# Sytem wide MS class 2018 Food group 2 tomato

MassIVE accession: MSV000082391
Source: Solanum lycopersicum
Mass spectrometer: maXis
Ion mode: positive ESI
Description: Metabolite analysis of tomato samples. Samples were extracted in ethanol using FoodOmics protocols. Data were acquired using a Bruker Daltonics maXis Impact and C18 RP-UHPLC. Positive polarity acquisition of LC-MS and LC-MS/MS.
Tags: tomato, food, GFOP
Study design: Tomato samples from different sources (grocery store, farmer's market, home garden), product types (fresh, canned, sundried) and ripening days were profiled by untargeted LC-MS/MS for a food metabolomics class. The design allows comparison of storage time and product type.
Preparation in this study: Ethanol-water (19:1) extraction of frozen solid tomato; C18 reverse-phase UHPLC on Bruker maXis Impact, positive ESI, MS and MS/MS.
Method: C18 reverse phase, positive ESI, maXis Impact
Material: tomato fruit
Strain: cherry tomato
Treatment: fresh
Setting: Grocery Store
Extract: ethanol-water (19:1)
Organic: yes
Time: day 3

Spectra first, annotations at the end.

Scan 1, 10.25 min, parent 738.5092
95.0867, 7%
133.1016, 4% (C10H13+)
135.1178, 4% (C10H15+)
149.1302, 5%
164.0094, 9%
261.2245, 4%
263.2332, 6%
306.2791, 6% (C20H36NO+)
337.2736, 5% (C21H37O3+)
461.2041, 5%
575.5023, 8% (C37H67O4+ (loss of C4H6NO4P))
597.4881, 100% (C39H65O4+ (loss of C2H8NO4P))
598.4891, 44%
599.4971, 11%
Scan 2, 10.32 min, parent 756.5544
164.0075, 10%
184.0731, 100% (C5H15NO4P+)
185.0744, 6%
337.2704, 5%
597.4900, 5% (C39H65O4+ (loss of C3H14NO4P))
627.4605, 4%
717.4529, 4%
756.5527, 9% (precursor)
Scan 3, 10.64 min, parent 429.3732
135.0793, 5%
137.0956, 7% (C9H13O+)
149.0974, 13%
151.0756, 5% (C9H11O2+)
163.1117, 15% (C11H15O+)
165.0909, 100% (C10H13O2+)
166.0950, 11%
175.1131, 7%
177.0906, 17% (C11H13O2+)
187.1103, 5%
191.1062, 16% (C12H15O2+)
205.1217, 18% (C13H17O2+)
215.1399, 4%
219.1373, 5% (C14H19O2+)
233.1539, 5% (C15H21O2+ (loss of C14H28))
429.3731, 15% (precursor)
Scan 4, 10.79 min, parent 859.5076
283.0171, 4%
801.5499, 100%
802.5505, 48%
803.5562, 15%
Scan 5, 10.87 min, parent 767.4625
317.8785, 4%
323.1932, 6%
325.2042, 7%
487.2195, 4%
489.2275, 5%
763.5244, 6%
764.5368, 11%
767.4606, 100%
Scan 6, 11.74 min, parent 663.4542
226.9505, 6%
311.2926, 4%
368.9510, 7%
383.1364, 9%
436.9381, 4%
439.2037, 35% (C26H32O4P+)
440.2069, 10%
495.2662, 100% (C30H40O4P+ (loss of C12H24))
496.2712, 32%
497.2788, 6% (C30H42O4P+ (loss of C12H22))
551.3289, 77% (C34H48O4P+ (loss of C8H16))
552.3311, 23%
553.3355, 4%
607.3928, 52% (C38H56O4P+ (loss of C4H8))
608.3905, 20%
663.4517, 21% (precursor)
Scan 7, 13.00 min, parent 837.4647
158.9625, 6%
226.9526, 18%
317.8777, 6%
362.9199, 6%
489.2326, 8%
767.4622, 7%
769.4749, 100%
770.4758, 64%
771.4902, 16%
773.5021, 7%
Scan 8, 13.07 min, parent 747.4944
148.9968, 100% (C2H7NaO4P+)
167.0074, 7% (C2H9NaO5P+)
263.2353, 4% (C16H32NaO+)
467.2553, 13%
468.2524, 7%
599.5016, 31%
600.5134, 11% (C39H68O4+•)
621.4868, 56%
622.4915, 33%
623.4904, 6%
709.3821, 18%
710.3877, 6%
744.4681, 7%
745.4644, 7%
747.4952, 72% (precursor)

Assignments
1 (738.5092): Fragments are those of a phosphatidylethanolamine. Mass fits PE 36:5, C41H72NO8P, as [M+H]+.
2 (756.5544): Level 3: PC 34:3 | C42H78NO8P | [M+H]+. Only the total of carbons and double bonds is known.
3 (429.3732): Ion formula C29H49O2+; adduct and structure open. Likely class: Prenol lipids. Estimated probability 0.99.
4 (859.5076): Not annotated.
5 (767.4625): Unassigned.
6 (663.4542): Tris(2,4-di-tert-butylphenyl)phosphate, C42H63O4P, [M+H]+, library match (level 2). SMILES CC(C)(C)c1ccc(OP(=O)(Oc2ccc(C(C)(C)C)cc2C(C)(C)C)Oc2ccc(C(C)(C)C)cc2C(C)(C)C)c(C(C)(C)C)c1
7 (837.4647): Not annotated.
8 (747.4944): C41H73NaO8P+; most likely C41H73O8P as [M+Na]+. No structure assigned. Likely class: Glycerophospholipids. Estimated probability 0.97.
Possible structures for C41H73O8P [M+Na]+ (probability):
  CCCCCC=CCC=CCCCCCCCC(=O)OCC(COP(=O)(O)OCC)OC(=O)CCCCCCCC=CCC=CCCCCC: 30%
  CCCC=CCC=CCCCCCCCC(=O)OCC(COP(=O)(O)OCC)OC(=O)CCCCCCCCCC=CCC=CCCCCC: 7%
  CCCCC=CCC=CCCCCCCCC(=O)OCC(COP(=O)(O)OCC)OC(=O)CCCCCCCC=CCC=CCCCCCC: 3%
  none of these: 60%
